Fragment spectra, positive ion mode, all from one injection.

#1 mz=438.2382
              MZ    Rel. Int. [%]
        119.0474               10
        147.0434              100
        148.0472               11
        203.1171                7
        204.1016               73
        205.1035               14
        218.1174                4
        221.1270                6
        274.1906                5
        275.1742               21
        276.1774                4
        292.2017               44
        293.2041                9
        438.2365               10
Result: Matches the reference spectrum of Dicoumaroyl Spermidine. Formula C25H31N3O4, ion [M+H]+, structure C(=Cc1ccc(O)cc1)C(=O)NCCCNCCCCNC(=O)C=Cc1ccc(O)cc1. RT = 3.9 min.
Assigned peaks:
- m/z 438.2365 C25H32N3O4+ (precursor)
- m/z 275.1742 C16H23N2O2+
- m/z 274.1906 C16H24N3O+
- m/z 221.1270 C12H17N2O2+ (*NCCCNC(=O)C=Cc1ccc(O)cc1)
- m/z 204.1016 C12H14NO2+ (*CCCNC(=O)C=Cc1ccc(O)cc1)
- m/z 203.1171 C12H15N2O+
- m/z 147.0434 C9H7O2+ coumaroyl acylium

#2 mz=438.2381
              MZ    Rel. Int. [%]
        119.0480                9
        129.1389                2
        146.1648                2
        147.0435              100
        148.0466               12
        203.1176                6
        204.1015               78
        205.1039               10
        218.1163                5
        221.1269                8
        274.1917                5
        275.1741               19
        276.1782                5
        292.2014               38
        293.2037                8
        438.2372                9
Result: Neutral formula C25H31N3O4 ([M+H]+); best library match Dicoumaroyl Spermidine, SMILES O=C(C=Cc1ccc(O)cc1)NCCCCNCCCNC(=O)C=Cc1ccc(O)cc1. RT = 3.9 min.
Assigned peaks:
- m/z 438.2372 C25H32N3O4+ (precursor)
- m/z 292.2014 C16H26N3O2+
- m/z 275.1741 C16H23N2O2+
- m/z 221.1269 C12H17N2O2+ (*NCCCNC(=O)C=Cc1ccc(O)cc1)
- m/z 204.1015 C12H14NO2+ (*CCCNC(=O)C=Cc1ccc(O)cc1)
- m/z 203.1176 C12H15N2O+
- m/z 147.0435 C9H7O2+ coumaroyl acylium
- m/z 146.1648 C7H20N3+
- m/z 129.1389 C7H17N2+
- m/z 119.0480 C8H7O+ (*C=Cc1ccc(O)cc1)

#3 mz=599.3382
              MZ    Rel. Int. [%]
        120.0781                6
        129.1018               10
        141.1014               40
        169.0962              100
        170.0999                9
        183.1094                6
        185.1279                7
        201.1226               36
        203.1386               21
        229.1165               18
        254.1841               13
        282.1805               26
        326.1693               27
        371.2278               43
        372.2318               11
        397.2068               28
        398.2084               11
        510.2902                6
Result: Ion C27H47N6O9+, likely [M+H]+ of C27H46N6O9; structure open. Likely class: Polypeptides. Estimated probability 0.97. RT = 3.9 min.
Assigned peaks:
- m/z 510.2902 C24H40N5O7+ (loss of C3H7NO2)
- m/z 397.2068 C18H29N4O6+
- m/z 326.1693 C15H24N3O5+
- m/z 282.1805 C14H24N3O3+
- m/z 254.1841 C13H24N3O2+
- m/z 229.1165 C10H17N2O4+
- m/z 203.1386 C9H19N2O3+
- m/z 201.1226 C9H17N2O3+
- m/z 185.1279 C9H17N2O2+
- m/z 169.0962 C8H13N2O2+
- m/z 141.1014 C7H13N2O+

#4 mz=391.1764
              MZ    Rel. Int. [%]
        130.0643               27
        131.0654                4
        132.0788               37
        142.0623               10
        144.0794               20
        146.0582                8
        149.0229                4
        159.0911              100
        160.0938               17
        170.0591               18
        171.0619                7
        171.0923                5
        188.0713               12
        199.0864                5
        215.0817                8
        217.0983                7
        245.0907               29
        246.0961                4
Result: [M+H]+, C22H22N4O3, NC(Cc1c[nH]c2ccccc12)C(=O)NC(Cc1c[nH]c2ccccc12)C(=O)O, H-trp-trp-oh [level 2]. RT = 4.4 min.
Assigned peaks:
- m/z 245.0907 C13H13N2O3+
- m/z 199.0864 C12H11N2O+
- m/z 170.0591 C11H8NO+
- m/z 159.0911 C10H11N2+ tryptophan immonium
- m/z 144.0794 C10H10N+
- m/z 130.0643 C9H8N+ indolylmethyl (quinolinium)

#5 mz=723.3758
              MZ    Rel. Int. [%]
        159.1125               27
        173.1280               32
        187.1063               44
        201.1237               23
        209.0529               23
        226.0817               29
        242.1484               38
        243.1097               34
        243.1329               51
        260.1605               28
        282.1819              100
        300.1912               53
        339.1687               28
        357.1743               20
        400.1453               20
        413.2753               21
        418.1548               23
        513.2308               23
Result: Ion C40H48FN8O4+; neutral C40H47FN8O4, RDBE 21; structure open. RT = 4.8 min.
Assigned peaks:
- m/z 242.1484 C11H20N3O3+
- m/z 201.1237 C7H14FN6+
- m/z 187.1063 C8H15N2O3+
- m/z 173.1280 C8H17N2O2+
- m/z 159.1125 C7H15N2O2+

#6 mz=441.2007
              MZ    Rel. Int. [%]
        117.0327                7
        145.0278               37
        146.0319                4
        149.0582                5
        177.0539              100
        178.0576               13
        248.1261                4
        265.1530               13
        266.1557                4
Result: [M+H]+ of C24H28N2O6. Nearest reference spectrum Diferuloyl putrescine, COc1cc(C=CC(=O)NCCCCNC(=O)C=Cc2ccc(O)c(OC)c2)ccc1O; the fit is partial, so an isomer is as likely. RT = 5.0 min.
Assigned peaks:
- m/z 265.1530 C14H21N2O3+
- m/z 248.1261 C14H18NO3+
- m/z 177.0539 C10H9O3+
- m/z 149.0582 C9H9O2+
- m/z 145.0278 C9H5O2+
- m/z 117.0327 C8H5O+

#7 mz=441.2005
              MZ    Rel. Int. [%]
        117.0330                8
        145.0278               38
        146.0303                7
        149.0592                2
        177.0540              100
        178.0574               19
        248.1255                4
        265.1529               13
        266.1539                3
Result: [M+H]+ of C24H28N2O6. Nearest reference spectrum Diferuloyl putrescine, COc1cc(C=CC(=O)NCCCCNC(=O)C=Cc2ccc(O)c(OC)c2)ccc1O; the fit is partial, so an isomer is as likely. RT = 5.1 min.
Assigned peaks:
- m/z 265.1529 C14H21N2O3+
- m/z 248.1255 C14H18NO3+
- m/z 177.0540 C10H9O3+
- m/z 149.0592 C9H9O2+
- m/z 145.0278 C9H5O2+
- m/z 117.0330 C8H5O+

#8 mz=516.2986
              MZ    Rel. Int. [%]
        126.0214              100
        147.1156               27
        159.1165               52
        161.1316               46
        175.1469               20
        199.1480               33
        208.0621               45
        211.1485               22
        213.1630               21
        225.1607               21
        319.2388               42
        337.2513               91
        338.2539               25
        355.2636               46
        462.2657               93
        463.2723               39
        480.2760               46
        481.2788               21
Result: Ion C26H46NO7S+, likely [M+H]+ of C26H45NO7S; structure open. Estimated probability 0.98. RT = 5.1 min.
Assigned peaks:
- m/z 480.2760 C26H42NO5S+ (loss of 2 H2O)
- m/z 462.2657 C26H40NO4S+ (loss of 3 H2O)
- m/z 355.2636 C21H39O2S+
- m/z 337.2513 C24H33O+
- m/z 319.2388 C24H31+
- m/z 213.1630 C16H21+
- m/z 208.0621 C7H14NO4S+
- m/z 199.1480 C15H19+
- m/z 175.1469 C13H19+
- m/z 161.1316 C12H17+
- m/z 159.1165 C12H15+
- m/z 147.1156 C11H15+
- m/z 126.0214 C2H8NO3S+
Structure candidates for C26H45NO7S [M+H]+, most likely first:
- taurohyocholic acid, CC(CCC(=O)NCCS(=O)(=O)O)C1CCC2C3C(O)C(O)C4CC(O)CCC4(C)C3CCC12C 30%
- CC(CCC(=O)NCCS(=O)(=O)O)C1CCC2C3(O)CCC4CC(O)CCC4(C)C3CC(O)C12C 5%
- CC(CCC(=O)NCCS(=O)(=O)O)C1CCC2C3CC(O)C4CC(O)CCC4(C)C3CC(O)C12C 3%
- something else 62%

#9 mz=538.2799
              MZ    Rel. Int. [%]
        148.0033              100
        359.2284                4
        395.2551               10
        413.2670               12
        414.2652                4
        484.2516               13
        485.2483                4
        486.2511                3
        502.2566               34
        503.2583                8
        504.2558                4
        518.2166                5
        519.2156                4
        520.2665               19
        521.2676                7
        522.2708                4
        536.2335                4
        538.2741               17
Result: [M+Na]+ of C26H45NO7S. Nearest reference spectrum Taurocholic acid, CC(CCC(=O)NCCS(=O)(=O)O)C1CCC2C3C(O)CC4CC(O)CCC4(C)C3CC(O)C12C; the fit is partial, so an isomer is as likely. Ambiguous: taurohyocholic acid (CC(CCC(=O)NCCS(=O)(=O)O)C1CCC2C3C(O)C(O)C4CC(O)CCC4(C)C3CCC12C) fits too. RT = 5.2 min.
Assigned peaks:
- m/z 538.2741 C26H45NNaO7S+ (precursor)
- m/z 520.2665 C26H43NNaO6S+ (loss of H2O)
- m/z 414.2652 C22H40NO4S+
- m/z 413.2670 C21H42NaO4S+
- m/z 148.0033 C2H7NNaO3S+

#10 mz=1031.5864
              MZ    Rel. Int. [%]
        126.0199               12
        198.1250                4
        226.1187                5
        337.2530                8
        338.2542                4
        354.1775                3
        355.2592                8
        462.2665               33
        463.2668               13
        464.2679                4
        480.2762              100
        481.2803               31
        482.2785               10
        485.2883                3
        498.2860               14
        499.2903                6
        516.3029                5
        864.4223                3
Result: The ion is C52H91N2O14S2+. Likely class: Steroids and steroid derivatives. Estimated probability 1.00. RT = 5.2 min.
Assigned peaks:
- m/z 355.2592 C19H35N2O4+
- m/z 337.2530 C21H37OS+
Structure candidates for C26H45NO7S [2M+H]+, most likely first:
- taurohyocholic acid, CC(CCC(=O)NCCS(=O)(=O)O)C1CCC2C3C(O)C(O)C4CC(O)CCC4(C)C3CCC12C 30%
- something else 70%

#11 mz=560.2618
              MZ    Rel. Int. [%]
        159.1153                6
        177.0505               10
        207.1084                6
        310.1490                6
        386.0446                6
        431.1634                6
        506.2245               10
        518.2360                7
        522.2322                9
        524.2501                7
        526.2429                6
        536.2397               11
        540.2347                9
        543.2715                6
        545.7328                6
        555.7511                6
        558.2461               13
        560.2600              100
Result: No confident match or formula. RT = 5.3 min

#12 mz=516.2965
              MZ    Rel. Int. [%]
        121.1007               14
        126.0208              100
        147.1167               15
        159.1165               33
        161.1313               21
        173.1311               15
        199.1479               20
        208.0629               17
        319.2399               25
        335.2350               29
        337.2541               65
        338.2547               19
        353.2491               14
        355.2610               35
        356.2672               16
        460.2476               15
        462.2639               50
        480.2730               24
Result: Ion C26H46NO7S+, likely [M+H]+ of C26H45NO7S; structure open. Estimated probability 0.95. RT = 5.3 min.
Assigned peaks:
- m/z 480.2730 C26H42NO5S+ (loss of 2 H2O)
- m/z 462.2639 C26H40NO4S+ (loss of 3 H2O)
- m/z 355.2610 C24H35O2+
- m/z 353.2491 C21H37O2S+
- m/z 337.2541 C21H37OS+
- m/z 335.2350 C24H31O+
- m/z 319.2399 C24H31+
- m/z 208.0629 C7H14NO4S+
- m/z 199.1479 C15H19+
- m/z 173.1311 C13H17+
- m/z 161.1313 C12H17+
- m/z 159.1165 C12H15+
- m/z 147.1167 C11H15+
- m/z 126.0208 C2H8NO3S+
- m/z 121.1007 C9H13+
Structure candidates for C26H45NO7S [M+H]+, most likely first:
- taurohyocholic acid, CC(CCC(=O)NCCS(=O)(=O)O)C1CCC2C3C(O)C(O)C4CC(O)CCC4(C)C3CCC12C 30%
- CC(CCC(=O)NCCS(=O)(=O)O)C1CCC2C3(O)CCC4CC(O)CCC4(C)C3CC(O)C12C 5%
- CC(CCC(=O)NCCS(=O)(=O)O)C1CCC2C3CC(O)C4CC(O)CCC4(C)C3CC(O)C12C 3%
- something else 62%

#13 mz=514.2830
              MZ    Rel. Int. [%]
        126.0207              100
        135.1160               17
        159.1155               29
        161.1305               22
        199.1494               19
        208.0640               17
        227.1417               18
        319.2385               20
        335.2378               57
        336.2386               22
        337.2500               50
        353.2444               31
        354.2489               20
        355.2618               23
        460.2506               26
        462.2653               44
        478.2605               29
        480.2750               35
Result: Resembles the [M+H-H2O]+ spectrum of taurohyocholic acid (CC(CCC(=O)NCCS(=O)(=O)O)C1CCC2C3C(O)C(O)C4CC(O)CCC4(C)C3CCC12C, m/z 498.2884); the precursor differs by +O. (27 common, 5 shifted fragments) Ion formula C26H44NO7S+. Treat the relationship as a lead only. RT = 5.3 min.
Assigned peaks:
- m/z 478.2605 C26H40NO5S+ (loss of 2 H2O)
- m/z 355.2618 C24H35O2+
- m/z 354.2489 C16H36NO7+
- m/z 353.2444 C24H33O2+
- m/z 337.2500 C24H33O+
- m/z 335.2378 C21H35OS+
- m/z 227.1417 C16H19O+
- m/z 199.1494 C12H23S+
- m/z 159.1155 C12H15+
- m/z 135.1160 C10H15+
- m/z 126.0207 C2H8NO3S+

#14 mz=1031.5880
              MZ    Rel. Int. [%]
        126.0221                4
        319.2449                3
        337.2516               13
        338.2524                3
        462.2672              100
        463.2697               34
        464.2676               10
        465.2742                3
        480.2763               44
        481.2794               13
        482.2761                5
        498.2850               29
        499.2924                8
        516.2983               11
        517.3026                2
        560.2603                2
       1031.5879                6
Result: The ion is C52H91N2O14S2+. Estimated probability 1.00. RT = 5.8 min.
Structure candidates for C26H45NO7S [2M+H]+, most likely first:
- Taurocholic acid, CC(CCC(=O)NCCS(=O)(=O)O)C1CCC2C3C(O)CC4CC(O)CCC4(C)C3CC(O)C12C 30%
- CC1CC(O)CC2CC(O)C3C(CC(O)C4(C)C(C(C)CCC(=O)NCCS(=O)(=O)O)CCC34)C12 3%
- something else 67%

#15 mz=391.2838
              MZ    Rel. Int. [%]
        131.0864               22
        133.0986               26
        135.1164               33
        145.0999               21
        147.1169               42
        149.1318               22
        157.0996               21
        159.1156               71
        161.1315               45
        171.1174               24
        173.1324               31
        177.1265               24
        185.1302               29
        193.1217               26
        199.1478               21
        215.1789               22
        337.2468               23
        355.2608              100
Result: The ion is C24H39O4+. Estimated probability 1.00. RT = 6.3 min.
Assigned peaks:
- m/z 355.2608 C24H35O2+ (loss of 2 H2O)
- m/z 215.1789 C16H23+
- m/z 199.1478 C15H19+
- m/z 193.1217 C12H17O2+
- m/z 177.1265 C12H17O+
- m/z 173.1324 C13H17+
- m/z 161.1315 C12H17+
- m/z 159.1156 C12H15+
- m/z 157.0996 C12H13+
- m/z 149.1318 C11H17+
- m/z 147.1169 C11H15+
- m/z 145.0999 C11H13+
- m/z 135.1164 C10H15+

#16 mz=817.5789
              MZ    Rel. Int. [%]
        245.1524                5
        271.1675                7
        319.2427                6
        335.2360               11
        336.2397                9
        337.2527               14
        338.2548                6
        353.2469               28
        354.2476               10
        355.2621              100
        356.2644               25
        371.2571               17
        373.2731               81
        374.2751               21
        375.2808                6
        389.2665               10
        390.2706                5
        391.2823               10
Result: The ion is C48H81O10+. Estimated probability 1.00. RT = 6.3 min.
Assigned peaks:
- m/z 391.2823 C24H39O4+
- m/z 389.2665 C24H37O4+
- m/z 373.2731 C24H37O3+
- m/z 371.2571 C24H35O3+
- m/z 355.2621 C24H35O2+
- m/z 353.2469 C24H33O2+
- m/z 337.2527 C24H33O+
- m/z 335.2360 C24H31O+
- m/z 271.1675 C18H23O2+
- m/z 245.1524 C16H21O2+
Structure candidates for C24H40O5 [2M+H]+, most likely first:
- cholic acid, CC(CCC(=O)O)C1CCC2C3C(O)CC4CC(O)CCC4(C)C3CC(O)C12C 30%
- something else 70%

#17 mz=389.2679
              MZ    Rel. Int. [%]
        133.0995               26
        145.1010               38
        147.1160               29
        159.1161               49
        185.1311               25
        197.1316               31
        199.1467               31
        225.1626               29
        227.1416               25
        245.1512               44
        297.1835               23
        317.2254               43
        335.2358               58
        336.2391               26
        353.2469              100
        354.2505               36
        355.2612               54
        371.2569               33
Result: The ion is C24H37O4+. Estimated probability 1.00. RT = 6.3 min.
Assigned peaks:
- m/z 371.2569 C24H35O3+ (loss of H2O)
- m/z 353.2469 C24H33O2+ (loss of 2 H2O)
- m/z 335.2358 C24H31O+ (loss of 3 H2O)
- m/z 317.2254 C24H29+ (loss of H8O4)
- m/z 245.1512 C16H21O2+
- m/z 227.1416 C16H19O+
- m/z 225.1626 C17H21+
- m/z 199.1467 C15H19+
- m/z 197.1316 C15H17+
- m/z 185.1311 C14H17+
- m/z 159.1161 C12H15+
- m/z 147.1160 C11H15+
- m/z 145.1010 C11H13+

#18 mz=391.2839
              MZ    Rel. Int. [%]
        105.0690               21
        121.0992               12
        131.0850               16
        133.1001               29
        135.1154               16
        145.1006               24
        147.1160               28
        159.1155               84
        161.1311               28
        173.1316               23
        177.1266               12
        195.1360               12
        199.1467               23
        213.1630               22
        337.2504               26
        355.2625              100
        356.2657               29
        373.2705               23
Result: The ion is C24H39O4+. Estimated probability 1.00. RT = 6.4 min.
Assigned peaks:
- m/z 373.2705 C24H37O3+ (loss of H2O)
- m/z 355.2625 C24H35O2+ (loss of 2 H2O)
- m/z 337.2504 C24H33O+ (loss of 3 H2O)
- m/z 213.1630 C16H21+
- m/z 199.1467 C15H19+
- m/z 195.1360 C12H19O2+
- m/z 177.1266 C12H17O+
- m/z 173.1316 C13H17+
- m/z 161.1311 C12H17+
- m/z 159.1155 C12H15+
- m/z 147.1160 C11H15+
- m/z 145.1006 C11H13+
- m/z 135.1154 C10H15+
- m/z 133.1001 C10H13+
- m/z 131.0850 C10H11+
- m/z 105.0690 C8H9+

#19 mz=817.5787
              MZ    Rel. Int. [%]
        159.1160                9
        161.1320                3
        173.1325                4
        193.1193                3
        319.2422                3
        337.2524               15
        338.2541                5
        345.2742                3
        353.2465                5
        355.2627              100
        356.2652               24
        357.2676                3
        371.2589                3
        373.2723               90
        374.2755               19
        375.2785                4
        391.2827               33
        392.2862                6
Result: The ion is C48H81O10+. Estimated probability 1.00. RT = 6.4 min.
Assigned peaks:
- m/z 391.2827 C24H39O4+
- m/z 373.2723 C24H37O3+
- m/z 355.2627 C24H35O2+
- m/z 353.2465 C24H33O2+
- m/z 337.2524 C24H33O+
- m/z 173.1325 C13H17+
- m/z 159.1160 C12H15+

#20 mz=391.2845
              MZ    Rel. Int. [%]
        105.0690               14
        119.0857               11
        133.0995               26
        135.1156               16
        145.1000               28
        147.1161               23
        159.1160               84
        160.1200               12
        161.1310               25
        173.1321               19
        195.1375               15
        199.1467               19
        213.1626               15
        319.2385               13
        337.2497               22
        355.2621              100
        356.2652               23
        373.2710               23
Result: The ion is C24H39O4+. Estimated probability 1.00. RT = 6.5 min.
Assigned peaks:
- m/z 373.2710 C24H37O3+ (loss of H2O)
- m/z 355.2621 C24H35O2+ (loss of 2 H2O)
- m/z 337.2497 C24H33O+ (loss of 3 H2O)
- m/z 213.1626 C16H21+
- m/z 199.1467 C15H19+
- m/z 195.1375 C12H19O2+
- m/z 173.1321 C13H17+
- m/z 161.1310 C12H17+
- m/z 159.1160 C12H15+
- m/z 147.1161 C11H15+
- m/z 145.1000 C11H13+
- m/z 135.1156 C10H15+
- m/z 119.0857 C9H11+
- m/z 105.0690 C8H9+

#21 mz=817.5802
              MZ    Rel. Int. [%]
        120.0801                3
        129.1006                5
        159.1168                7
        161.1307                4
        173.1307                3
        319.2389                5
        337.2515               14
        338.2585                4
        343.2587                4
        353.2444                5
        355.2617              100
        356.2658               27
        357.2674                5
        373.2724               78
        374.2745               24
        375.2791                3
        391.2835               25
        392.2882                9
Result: The ion is C48H81O10+. Estimated probability 1.00. RT = 6.5 min.
Assigned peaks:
- m/z 391.2835 C24H39O4+
- m/z 373.2724 C24H37O3+
- m/z 355.2617 C24H35O2+
- m/z 353.2444 C24H33O2+
- m/z 337.2515 C24H33O+
- m/z 319.2389 C24H31+
- m/z 159.1168 C12H15+
Structure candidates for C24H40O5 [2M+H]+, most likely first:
- cholic acid, CC(CCC(=O)O)C1CCC2C3C(O)CC4CC(O)CCC4(C)C3CC(O)C12C 30%
- something else 70%

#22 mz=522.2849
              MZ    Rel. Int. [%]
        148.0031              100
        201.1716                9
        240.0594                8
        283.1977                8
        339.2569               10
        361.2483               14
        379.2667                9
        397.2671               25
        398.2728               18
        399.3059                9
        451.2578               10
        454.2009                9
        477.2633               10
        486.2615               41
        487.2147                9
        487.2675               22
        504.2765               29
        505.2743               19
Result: The ion is C26H45NNaO6S+. Estimated probability 1.00. RT = 6.7 min.
Assigned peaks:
- m/z 477.2633 C25H42NaO5S+ (loss of CH3NO)
- m/z 397.2671 C24H38NaO3+
Structure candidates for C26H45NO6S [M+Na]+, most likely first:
- Taurodeoxycholic acid, CC(CCC(=O)NCCS(=O)(=O)O)C1CCC2C3CCC4CC(O)CCC4(C)C3CC(O)C12C 28%
- something else 72%

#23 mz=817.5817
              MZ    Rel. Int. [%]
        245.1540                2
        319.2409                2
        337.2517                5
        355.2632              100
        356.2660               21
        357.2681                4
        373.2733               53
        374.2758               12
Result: The ion is C48H81O10+. Estimated probability 1.00. RT = 6.9 min.
Assigned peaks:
- m/z 373.2733 C24H37O3+
- m/z 355.2632 C24H35O2+
- m/z 337.2517 C24H33O+
Structure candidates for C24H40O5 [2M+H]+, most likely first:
- cholic acid, CC(CCC(=O)O)C1CCC2C3C(O)CC4CC(O)CCC4(C)C3CC(O)C12C 30%
- something else 70%

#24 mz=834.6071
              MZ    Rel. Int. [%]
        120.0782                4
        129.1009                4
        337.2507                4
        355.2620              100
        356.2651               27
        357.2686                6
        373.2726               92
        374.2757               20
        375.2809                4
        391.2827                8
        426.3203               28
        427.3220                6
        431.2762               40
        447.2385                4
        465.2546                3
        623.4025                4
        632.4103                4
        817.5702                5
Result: The ion is C48H84NO10+. Estimated probability 0.97. RT = 6.9 min.
Assigned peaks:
- m/z 431.2762 C26H39O5+
- m/z 426.3203 C24H44NO5+
- m/z 391.2827 C24H39O4+
- m/z 373.2726 C24H37O3+
- m/z 355.2620 C24H35O2+
- m/z 337.2507 C24H33O+

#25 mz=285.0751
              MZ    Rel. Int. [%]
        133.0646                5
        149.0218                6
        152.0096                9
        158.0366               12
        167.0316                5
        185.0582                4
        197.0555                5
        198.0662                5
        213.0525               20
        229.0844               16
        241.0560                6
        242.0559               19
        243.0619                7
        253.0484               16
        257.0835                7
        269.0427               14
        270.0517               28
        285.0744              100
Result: C16H12O5, [M+H]+: biochanin A or an isomer (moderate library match). COc1ccc(-c2coc3cc(O)cc(O)c3c2=O)cc1. RT = 7.0 min.
Assigned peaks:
- m/z 285.0744 C16H13O5+ (precursor)
- m/z 270.0517 C15H10O5+•
- m/z 269.0427 C15H9O5+ (loss of CH4)
- m/z 253.0484 C15H9O4+ (loss of CH4O)
- m/z 242.0559 C14H10O4+•
- m/z 229.0844 C14H13O3+ (loss of C2O2)
- m/z 213.0525 C13H9O3+ (loss of C3H4O2)
- m/z 152.0096 C7H4O4+•
- m/z 149.0218 C8H5O3+

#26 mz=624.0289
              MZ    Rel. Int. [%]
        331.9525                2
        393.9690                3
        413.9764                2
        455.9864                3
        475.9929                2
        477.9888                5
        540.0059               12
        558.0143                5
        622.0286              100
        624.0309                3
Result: No annotation. RT = 7.1 min

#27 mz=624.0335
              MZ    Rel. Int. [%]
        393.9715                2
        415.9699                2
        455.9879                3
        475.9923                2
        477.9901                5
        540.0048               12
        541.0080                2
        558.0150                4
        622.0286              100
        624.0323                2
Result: Unknown. RT = 7.6 min

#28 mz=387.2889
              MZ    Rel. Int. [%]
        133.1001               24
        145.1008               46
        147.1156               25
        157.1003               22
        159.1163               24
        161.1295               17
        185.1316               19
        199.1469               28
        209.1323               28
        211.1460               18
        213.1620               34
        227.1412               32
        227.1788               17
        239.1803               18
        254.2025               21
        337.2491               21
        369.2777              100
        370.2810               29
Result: The ion is C25H39O3+. Estimated probability 1.00. RT = 7.8 min.
Assigned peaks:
- m/z 369.2777 C25H37O2+ (loss of H2O)
- m/z 337.2491 C24H33O+ (loss of CH6O2)
- m/z 254.2025 C19H26+•
- m/z 227.1788 C17H23+
- m/z 227.1412 C16H19O+
- m/z 213.1620 C16H21+
- m/z 211.1460 C16H19+
- m/z 209.1323 C16H17+
- m/z 199.1469 C15H19+
- m/z 185.1316 C14H17+
- m/z 159.1163 C12H15+
- m/z 157.1003 C12H13+
- m/z 147.1156 C11H15+
- m/z 145.1008 C11H13+
- m/z 133.1001 C10H13+

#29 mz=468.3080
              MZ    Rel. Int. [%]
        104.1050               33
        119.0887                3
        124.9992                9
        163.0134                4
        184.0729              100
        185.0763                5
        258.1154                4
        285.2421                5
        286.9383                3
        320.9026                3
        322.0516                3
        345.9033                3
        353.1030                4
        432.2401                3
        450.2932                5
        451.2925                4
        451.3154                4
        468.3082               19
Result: LPC 14:0, C22H46NO7P, [M+H]+; lysophosphatidylcholine by its class-specific fragments. The spectrum gives chain length, not branching or attachment site. RT = 7.9 min.
Assigned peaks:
- m/z 468.3082 C22H47NO7P+ (precursor)
- m/z 450.2932 C22H45NO6P+ (loss of H2O)
- m/z 285.2421 C17H33O3+
- m/z 184.0729 C5H15NO4P+
- m/z 124.9992 C2H6O4P+

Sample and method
Organism: Mus musculus
Mass spectrometer: maXis
Preparation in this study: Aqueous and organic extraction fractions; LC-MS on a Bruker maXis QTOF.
Extract: aqueous
Title: Mouse dataset
Repository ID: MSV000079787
